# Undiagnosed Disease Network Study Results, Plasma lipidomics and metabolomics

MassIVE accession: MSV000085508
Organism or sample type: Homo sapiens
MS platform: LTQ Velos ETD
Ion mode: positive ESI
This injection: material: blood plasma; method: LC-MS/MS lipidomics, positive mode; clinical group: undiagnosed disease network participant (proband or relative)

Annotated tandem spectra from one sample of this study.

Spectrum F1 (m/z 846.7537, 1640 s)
95.0853 28 C7H11+
97.1009 8 C7H13+
109.1011 18 C8H13+
121.1011 13 C9H13+
123.1169 14 C9H15+
135.1169 13 C10H15+
137.1325 9 C10H17+
149.1325 7 C11H17+
237.2213 10 C16H29O+
239.2370 8 C16H31O+
263.2371 14 C18H31O+
265.2528 11 C18H33O+
547.4726 49 C35H63O4+
549.4877 100 C35H65O4+
573.4878 77 C37H65O4+
575.5035 68 C37H67O4+
577.5192 7 C37H69O4+
601.5189 39 C39H69O4+
Call: [M+NH4]+ of TG 50:3, C53H96O6 (rule-based lipid annotation). Sum composition; the individual chains are not resolved.

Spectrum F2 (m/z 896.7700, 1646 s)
91.0540 3
95.0853 8 C7H11+
105.0697 3
109.1011 5 C8H13+
119.0854 3
123.1169 4 C9H15+
131.0856 4 C10H11+
145.1011 3
159.1168 3
171.1168 3
201.1640 4
227.1796 3
239.2372 11 C16H31O+
293.2265 6 C22H29+
311.2374 6 C22H31O+
313.2740 11 C19H37O3+
551.5038 100 C35H67O4+
623.5038 56 C41H67O4+
Call: [M+NH4]+ of TG 54:6, C57H98O6 (rule-based lipid annotation).

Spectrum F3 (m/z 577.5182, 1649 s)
93.0697 9 C7H9+
95.0854 62 C7H11+
97.1010 26 C7H13+
107.0854 8 C8H11+
109.1012 47 C8H13+
111.1168 13 C8H15+
121.1013 26 C9H13+
123.1169 23 C9H15+
135.1170 27 C10H15+
137.1327 10 C10H17+
149.1326 13 C11H17+
151.1483 6 C11H19+
163.1485 5 C12H19+
165.1641 6 C12H21+
239.2374 16 C16H31O+
247.2424 12 C18H31+
265.2528 21 C18H33O+
577.5193 100 precursor
Call: Ion formula C37H69O4+; adduct and structure open. Likely class: Glycerolipids. Confidence 1.00.

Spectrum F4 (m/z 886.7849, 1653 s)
95.0853 28 C7H11+
97.1010 11 C7H13+
107.0855 8 C8H11+
109.1012 20 C8H13+
121.1012 17 C9H13+
123.1169 11 C9H15+
135.1170 17 C10H15+
137.1327 8 C10H17+
149.1325 11 C11H17+
251.2375 12 C17H31O+
263.2373 15 C18H31O+
265.2526 14 C18H33O+
337.2742 8 C21H37O3+
339.2897 12 C21H39O3+
587.5037 77 C38H67O4+
589.5198 100 C38H69O4+
599.5040 21 C39H67O4+
601.5193 75 C39H69O4+
Call: Lipid: TG 53:4 (C56H100O6, [M+NH4]+). Sum composition; the individual chains are not resolved.

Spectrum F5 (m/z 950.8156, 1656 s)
91.0540 20 C7H7+
93.0697 23 C7H9+
95.0853 48 C7H11+
107.0854 19 C8H11+
109.1012 32 C8H13+
119.0856 21 C9H11+
121.1012 36 C9H13+
131.0857 26 C10H11+
133.1013 19 C10H13+
135.1170 29 C10H15+
265.2527 28 C18H33O+
339.2901 25 C21H39O3+
575.5038 32 C37H67O4+
601.5199 24 C39H69O4+
603.5349 80 C39H71O4+
651.5352 100 C43H71O4+
653.5511 29 C43H73O4+
677.5513 22 C45H73O4+
Call: triacylglycerol; TG 58:7; C61H104O6; [M+NH4]+. Only the total of carbons and double bonds is known.

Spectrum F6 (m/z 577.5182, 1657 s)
93.0697 9 C7H9+
95.0854 71 C7H11+
97.1010 30 C7H13+
107.0855 9 C8H11+
109.1012 52 C8H13+
111.1168 15 C8H15+
121.1013 30 C9H13+
123.1169 24 C9H15+
135.1170 32 C10H15+
137.1327 12 C10H17+
149.1327 16 C11H17+
151.1483 8 C11H19+
163.1485 7 C12H19+
165.1640 7 C12H21+
239.2375 16 C16H31O+
247.2424 12 C18H31+
265.2528 26 C18H33O+
577.5193 100 precursor
Call: Ion formula C37H69O4+; adduct and structure open. Confidence 1.00.

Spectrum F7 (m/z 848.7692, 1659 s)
93.0698 3
95.0854 14 C7H11+
97.1009 5 C7H13+
109.1011 13 C8H13+
111.1167 4
121.1010 6 C9H13+
123.1163 6 C9H15+
135.1171 12 C10H15+
149.1329 4
211.2045 4
237.2230 6
239.2391 4
247.2430 3
265.2531 17 C18H33O+
549.4875 100 C35H65O4+
575.5031 54 C37H67O4+
577.5189 51 C37H69O4+
603.5365 21 C39H71O4+
Call: triacylglycerol; TG 50:2; C53H98O6; [M+NH4]+. Sum composition; the individual chains are not resolved.

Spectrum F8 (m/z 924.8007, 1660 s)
91.0540 19 C7H7+
95.0853 30 C7H11+
105.0697 16 C8H9+
109.1012 19 C8H13+
119.0855 21 C9H11+
121.1012 24 C9H13+
123.1170 13 C9H15+
131.0856 17 C10H11+
133.1013 20 C10H13+
135.1169 20 C10H15+
203.1797 29 C15H23+
265.2527 25 C18H33O+
269.2264 15 C20H29+
339.2895 49 C21H39O3+
577.5194 32 C37H69O4+
603.5348 100 C39H71O4+
625.5191 48 C41H69O4+
651.5352 23 C43H71O4+
Call: Lipid: TG 56:6 (C59H102O6, [M+NH4]+). Only the total of carbons and double bonds is known.

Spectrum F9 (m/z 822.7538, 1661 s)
95.0852 14 C7H11+
97.1008 5 C7H13+
109.1011 11 C8H13+
111.1169 4
121.1010 6 C9H13+
123.1169 8 C9H15+
135.1169 5 C10H15+
137.1326 6 C10H17+
149.1326 2
151.1483 2
211.2059 8 C14H27O+
239.2374 9 C16H31O+
247.2413 3
265.2524 11 C18H33O+
523.4722 77 C33H63O4+
549.4875 100 C35H65O4+
551.5040 15 C35H67O4+
577.5189 67 C37H69O4+
Call: triacylglycerol; TG 48:1; C51H96O6; [M+NH4]+.

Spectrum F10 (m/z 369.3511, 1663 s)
95.0853 4 C7H11+
109.1011 6 C8H13+
123.1169 4 C9H15+
135.1169 10 C10H15+
147.1170 14 C11H15+
149.1326 6 C11H17+
161.1327 13 C12H17+
175.1483 6 C13H19+
189.1639 5 C14H21+
203.1797 4 C15H23+
215.1797 5 C16H23+
233.2264 4 C17H29+
243.2108 6 C18H27+
257.2264 5 C19H29+
259.2422 5 C19H31+
273.2578 3 C20H33+
287.2738 4 C21H35+
369.3520 100 precursor
Call: Ion formula C27H45+; adduct and structure open. Likely class: Steroids and steroid derivatives. Confidence 1.00.

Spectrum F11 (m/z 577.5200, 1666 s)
93.0696 5 C7H9+
95.0853 40 C7H11+
97.1010 16 C7H13+
107.0854 4 C8H11+
109.1011 28 C8H13+
111.1167 8 C8H15+
121.1012 15 C9H13+
123.1169 16 C9H15+
135.1169 16 C10H15+
137.1326 7 C10H17+
149.1326 8 C11H17+
151.1481 5 C11H19+
163.1481 4 C12H19+
165.1639 4 C12H21+
239.2373 13 C16H31O+
247.2423 7 C18H31+
265.2528 16 C18H33O+
577.5182 100 precursor
Call: Ion formula C37H69O4+; adduct and structure open. Confidence 1.00.

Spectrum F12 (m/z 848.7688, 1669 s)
95.0852 15 C7H11+
97.1010 5 C7H13+
109.1011 10 C8H13+
121.1012 5 C9H13+
123.1168 7 C9H15+
135.1168 4 C10H15+
137.1326 4 C10H17+
149.1325 3
237.2217 3
239.2372 12 C16H31O+
263.2368 5 C18H31O+
265.2526 5 C18H33O+
313.2742 5 C19H37O3+
549.4877 28 C35H65O4+
551.5038 52 C35H67O4+
575.5034 100 C37H67O4+
577.5186 22 C37H69O4+
603.5346 7 C39H71O4+
Call: [M+NH4]+ of TG 50:2, C53H98O6 (rule-based lipid annotation). Sum composition; the individual chains are not resolved.

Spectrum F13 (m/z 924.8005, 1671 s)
91.0540 9 C7H7+
95.0853 23 C7H11+
97.1010 8 C7H13+
109.1011 16 C8H13+
119.0855 10 C9H11+
121.1012 13 C9H13+
123.1169 8 C9H15+
131.0857 10 C10H11+
133.1012 8 C10H13+
135.1169 11 C10H15+
239.2373 8 C16H31O+
265.2529 14 C18H33O+
295.2423 9 C22H31+
313.2747 10 C19H37O3+
339.2895 11 C21H39O3+
577.5193 100 C37H69O4+
625.5191 26 C41H69O4+
651.5356 27 C43H71O4+
Call: Lipid: TG 56:6 (C59H102O6, [M+NH4]+).

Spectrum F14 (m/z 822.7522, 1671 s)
95.0853 14 C7H11+
97.1010 6 C7H13+
109.1010 10 C8H13+
121.1011 6 C9H13+
123.1168 8 C9H15+
135.1170 5 C10H15+
137.1324 4
211.2062 6 C14H27O+
219.2112 3
237.2215 4
239.2372 9 C16H31O+
265.2527 6 C18H33O+
313.2742 7 C19H37O3+
521.4596 3
523.4725 51 C33H63O4+
549.4877 100 C35H65O4+
551.5039 37 C35H67O4+
577.5189 42 C37H69O4+
Call: Level 3: TG 48:1 | C51H96O6 | [M+NH4]+.

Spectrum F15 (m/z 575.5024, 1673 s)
93.0697 13 C7H9+
95.0853 74 C7H11+
97.1010 18 C7H13+
107.0854 10 C8H11+
109.1011 50 C8H13+
121.1012 19 C9H13+
123.1169 31 C9H15+
133.1013 10 C10H13+
135.1169 16 C10H15+
137.1327 15 C10H17+
147.1169 8 C11H15+
149.1324 11 C11H17+
161.1326 10 C12H17+
163.1483 9 C12H19+
239.2372 13 C16H31O+
245.2265 9 C18H29+
263.2372 27 C18H31O+
575.5037 100 precursor
Call: Ion formula C37H67O4+; adduct and structure open. Confidence 0.99.

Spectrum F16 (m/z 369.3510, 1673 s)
95.0855 7 C7H11+
109.1013 9 C8H13+
123.1171 6 C9H15+
135.1172 15 C10H15+
147.1173 21 C11H15+
149.1329 8 C11H17+
161.1329 19 C12H17+
175.1486 10 C13H19+
189.1643 6 C14H21+
203.1800 6 C15H23+
215.1800 8 C16H23+
233.2269 5 C17H29+
243.2113 8 C18H27+
257.2271 6 C19H29+
259.2427 8 C19H31+
273.2584 5 C20H33+
287.2743 6 C21H35+
369.3525 100 precursor
Call: Ion formula C27H45+; adduct and structure open. Likely class: Steroids and steroid derivatives. Confidence 1.00.

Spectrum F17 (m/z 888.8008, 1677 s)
575.5713 3
589.5793 100
591.5765 18
601.5931 23 C41H77O2+
603.5722 57 C40H75O3+
615.5772 5
853.8482 3
871.1375 3
871.8704 33
Call: Ion formula C56H106NO6+; adduct and structure open. Confidence 0.94.

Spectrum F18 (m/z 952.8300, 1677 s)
91.0541 19 C7H7+
93.0698 21 C7H9+
95.0854 50 C7H11+
97.1011 20 C7H13+
109.1012 37 C8H13+
121.1014 38 C9H13+
131.0858 20 C10H11+
133.1015 20 C10H13+
135.1171 35 C10H15+
265.2531 36 C18H33O+
315.2688 20 C22H35O+
339.2903 24 C21H39O3+
577.5202 43 C37H69O4+
603.5357 61 C39H71O4+
604.5394 27
653.5513 100 C43H73O4+
654.5551 48
679.5675 33 C45H75O4+
Call: Level 3: TG 58:6 | C61H106O6 | [M+NH4]+. Sum composition; the individual chains are not resolved.

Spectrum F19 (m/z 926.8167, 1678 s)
93.0697 15 C7H9+
95.0853 36 C7H11+
105.0697 14 C8H9+
107.0855 13 C8H11+
109.1012 25 C8H13+
119.0855 15 C9H11+
121.1012 26 C9H13+
123.1169 15 C9H15+
133.1012 16 C10H13+
135.1169 23 C10H15+
203.1798 15 C15H23+
265.2528 27 C18H33O+
315.2689 22 C22H35O+
339.2895 30 C21H39O3+
577.5192 100 C37H69O4+
603.5346 46 C39H71O4+
627.5350 81 C41H71O4+
653.5506 68 C43H73O4+
Call: Level 3: TG 56:5 | C59H104O6 | [M+NH4]+. Only the total of carbons and double bonds is known.

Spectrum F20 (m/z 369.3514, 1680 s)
95.0853 4 C7H11+
109.1012 6 C8H13+
123.1169 4 C9H15+
135.1170 9 C10H15+
147.1171 14 C11H15+
149.1326 5 C11H17+
161.1326 14 C12H17+
175.1483 7 C13H19+
189.1640 4 C14H21+
203.1797 5 C15H23+
215.1798 5 C16H23+
229.1953 3 C17H25+
233.2264 4 C17H29+
243.2109 6 C18H27+
257.2268 5 C19H29+
259.2424 5 C19H31+
287.2738 4 C21H35+
369.3521 100 precursor
Call: Ion formula C27H45+; adduct and structure open. Likely class: Steroids and steroid derivatives. Confidence 1.00.

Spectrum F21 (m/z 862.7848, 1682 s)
95.0854 17 C7H11+
97.1010 9 C7H13+
109.1012 14 C8H13+
111.1168 5 C8H15+
121.1012 9 C9H13+
123.1170 8 C9H15+
135.1171 9 C10H15+
149.1326 6 C11H17+
251.2375 5 C17H31O+
265.2530 15 C18H33O+
339.2893 5 C21H39O3+
563.5043 100 C36H67O4+
565.5190 23 C36H69O4+
575.5039 23 C37H67O4+
577.5197 37 C37H69O4+
589.5201 50 C38H69O4+
591.5362 6 C38H71O4+
603.5350 33 C39H71O4+
Call: triacylglycerol; TG 51:2; C54H100O6; [M+NH4]+.

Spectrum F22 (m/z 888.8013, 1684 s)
95.0854 21 C7H11+
97.1010 9 C7H13+
109.1012 18 C8H13+
121.1012 13 C9H13+
123.1170 11 C9H15+
135.1170 12 C10H15+
137.1328 6 C10H17+
149.1327 8 C11H17+
247.2423 6 C18H31+
263.2373 11 C18H31O+
265.2529 18 C18H33O+
339.2897 8 C21H39O3+
575.5032 7 C37H67O4+
589.5201 100 C38H69O4+
591.5357 76 C38H71O4+
601.5195 69 C39H69O4+
603.5348 22 C39H71O4+
615.5348 10 C40H71O4+
Call: triacylglycerol; TG 53:3; C56H102O6; [M+NH4]+.

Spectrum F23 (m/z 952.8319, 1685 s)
91.0540 29 C7H7+
93.0697 26 C7H9+
95.0853 61 C7H11+
109.1011 45 C8H13+
121.1012 44 C9H13+
131.0857 40 C10H11+
133.1012 26 C10H13+
135.1170 35 C10H15+
145.1014 28 C11H13+
265.2528 32 C18H33O+
339.2897 35 C21H39O3+
577.5194 90 C37H69O4+
603.5347 25 C39H71O4+
605.5509 64 C39H73O4+
631.5662 35 C41H75O4+
651.5349 43 C43H71O4+
653.5511 100 C43H73O4+
679.5667 46 C45H75O4+
Call: Lipid: TG 58:6 (C61H106O6, [M+NH4]+).

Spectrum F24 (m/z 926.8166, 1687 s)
91.0540 18 C7H7+
95.0854 22 C7H11+
105.0698 17 C8H9+
109.1012 14 C8H13+
119.0855 20 C9H11+
121.1012 15 C9H13+
131.0857 13 C10H11+
133.1013 20 C10H13+
147.1171 11 C11H15+
203.1797 37 C15H23+
265.2526 14 C18H33O+
269.2265 17 C20H29+
339.2895 34 C21H39O3+
341.3056 34 C21H41O3+
603.5352 13 C39H71O4+
605.5509 100 C39H73O4+
625.5194 22 C41H69O4+
627.5350 27 C41H71O4+
Call: [M+NH4]+ of TG 56:5, C59H104O6 (rule-based lipid annotation). Sum composition; the individual chains are not resolved.

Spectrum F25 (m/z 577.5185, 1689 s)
93.0697 9 C7H9+
95.0854 71 C7H11+
97.1010 30 C7H13+
107.0855 9 C8H11+
109.1012 51 C8H13+
111.1168 15 C8H15+
121.1013 30 C9H13+
123.1169 25 C9H15+
135.1170 30 C10H15+
137.1327 12 C10H17+
149.1326 15 C11H17+
151.1483 8 C11H19+
163.1482 6 C12H19+
165.1640 7 C12H21+
239.2374 17 C16H31O+
247.2423 14 C18H31+
265.2529 26 C18H33O+
577.5195 100 precursor
Call: Ion formula C37H69O4+; adduct and structure open. Confidence 1.00.

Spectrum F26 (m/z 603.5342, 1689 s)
93.0698 9 C7H9+
95.0854 43 C7H11+
97.1011 25 C7H13+
107.0855 10 C8H11+
109.1012 31 C8H13+
111.1168 14 C8H15+
121.1013 36 C9H13+
123.1170 13 C9H15+
135.1171 38 C10H15+
137.1328 6 C10H17+
149.1328 20 C11H17+
153.1277 5 C10H17O+
163.1484 7 C12H19+
165.1641 6 C12H21+
247.2425 20 C18H31+
265.2530 41 C18H33O+
266.2567 6
603.5356 100 precursor
Call: Ion formula C39H71O4+; adduct and structure open. Confidence 1.00.

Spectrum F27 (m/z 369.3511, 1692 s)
95.0854 8 C7H11+
109.1011 10 C8H13+
123.1169 6 C9H15+
135.1170 15 C10H15+
147.1170 21 C11H15+
149.1326 9 C11H17+
161.1326 21 C12H17+
163.1483 5 C12H19+
175.1483 9 C13H19+
189.1639 7 C14H21+
203.1795 6 C15H23+
215.1797 8 C16H23+
233.2266 5 C17H29+
243.2109 8 C18H27+
257.2266 6 C19H29+
259.2423 8 C19H31+
287.2737 5 C21H35+
369.3520 100 precursor
Call: Ion formula C27H45+; adduct and structure open. Confidence 1.00.

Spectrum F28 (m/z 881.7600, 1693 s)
95.0854 1 C7H11+
97.1010 1
109.1012 1 C8H13+
121.1012 1 C9H13+
135.1170 1 C10H15+
149.1324 1
239.2377 1 C16H31O+
247.2417 1
265.2532 3 C18H33O+
305.2460 1
577.5195 20
599.5015 19
603.5350 11
625.5168 12 C39H70NaO4+
881.7568 100 precursor
Call: C55H102NaO6+; most likely C55H102O6 as [M+Na]+. No structure assigned. Confidence 0.98.

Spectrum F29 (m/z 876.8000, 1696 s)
95.0854 10 C7H11+
97.1010 5 C7H13+
109.1012 8 C8H13+
111.1167 3
121.1013 6 C9H13+
123.1170 4
135.1171 6 C10H15+
137.1324 2
149.1325 4 C11H17+
239.2372 6 C16H31O+
247.2424 6 C18H31+
265.2526 15 C18H33O+
313.2749 3
339.2903 3
577.5191 100 C37H69O4+
579.5305 3
603.5345 53 C39H71O4+
Call: [M+NH4]+ of TG 52:2, C55H102O6 (rule-based lipid annotation).
